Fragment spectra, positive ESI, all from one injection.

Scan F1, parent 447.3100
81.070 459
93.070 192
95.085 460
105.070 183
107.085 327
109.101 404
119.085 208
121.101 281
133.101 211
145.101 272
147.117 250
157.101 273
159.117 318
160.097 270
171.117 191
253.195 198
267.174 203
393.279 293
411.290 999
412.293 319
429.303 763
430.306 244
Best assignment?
Composition C27H43O5+; not identified further. Class: Steroids and steroid derivatives. (p = 1.00). tR 3.4 min.
Peaks: 81.070 C6H9+; 93.070 C7H9+; 95.085 C7H11+; 105.070 C8H9+; 107.085 C8H11+; 109.101 C8H13+; 119.085 C9H11+; 145.101 C11H13+; 147.117 C11H15+; 157.101 C12H13+; 159.117 C12H15+; 171.117 C13H15+; 253.195 C19H25+; 393.279 C27H37O2+ (loss of 3 H2O); 411.290 C27H39O3+ (loss of 2 H2O)

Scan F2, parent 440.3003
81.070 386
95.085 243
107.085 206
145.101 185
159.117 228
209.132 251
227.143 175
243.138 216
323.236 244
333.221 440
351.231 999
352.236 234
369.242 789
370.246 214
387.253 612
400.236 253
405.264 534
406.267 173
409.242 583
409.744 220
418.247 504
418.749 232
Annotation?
Ion C24H42NO6+, likely [M+NH4]+ of C24H38O6; structure open. Class: Steroids and steroid derivatives. (p = 0.92). tR 3.4 min.
Peaks: 81.070 C6H9+; 95.085 C7H11+; 107.085 C8H11+; 145.101 C11H13+; 159.117 C12H15+; 209.132 C16H17+; 227.143 C16H19O+; 323.236 C23H31O+; 351.231 C24H31O2+ (loss of H11NO4); 369.242 C24H33O3+ (loss of H9NO3); 387.253 C24H35O4+ (loss of 2 H2O + NH3); 405.264 C24H37O5+ (loss of H2O + NH3)

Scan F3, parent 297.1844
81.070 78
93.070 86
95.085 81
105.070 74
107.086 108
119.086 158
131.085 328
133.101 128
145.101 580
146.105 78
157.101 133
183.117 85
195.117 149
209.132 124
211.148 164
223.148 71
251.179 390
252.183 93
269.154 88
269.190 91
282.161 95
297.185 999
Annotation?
Composition C20H25O2+; not identified further. (p = 1.00). tR 3.4 min.
Peaks: 81.070 C6H9+; 93.070 C7H9+; 95.085 C7H11+; 105.070 C8H9+; 107.086 C8H11+; 119.086 C9H11+; 131.085 C10H11+; 145.101 C11H13+; 157.101 C12H13+; 183.117 C14H15+; 195.117 C15H15+; 209.132 C16H17+ (loss of C4H8O2); 211.148 C16H19+ (loss of C4H6O2); 223.148 C17H19+ (loss of C3H6O2); 251.179 C19H23+ (loss of CH2O2); 269.154 C18H21O2+ (loss of C2H4); 269.190 C19H25O+ (loss of CO); 282.161 C19H22O2+•; 297.185 precursor

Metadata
Organism: Rattus norvegicus
Mass spectrometer: Q Exactive
Run details: material: feces
Title: ONR RatStudy
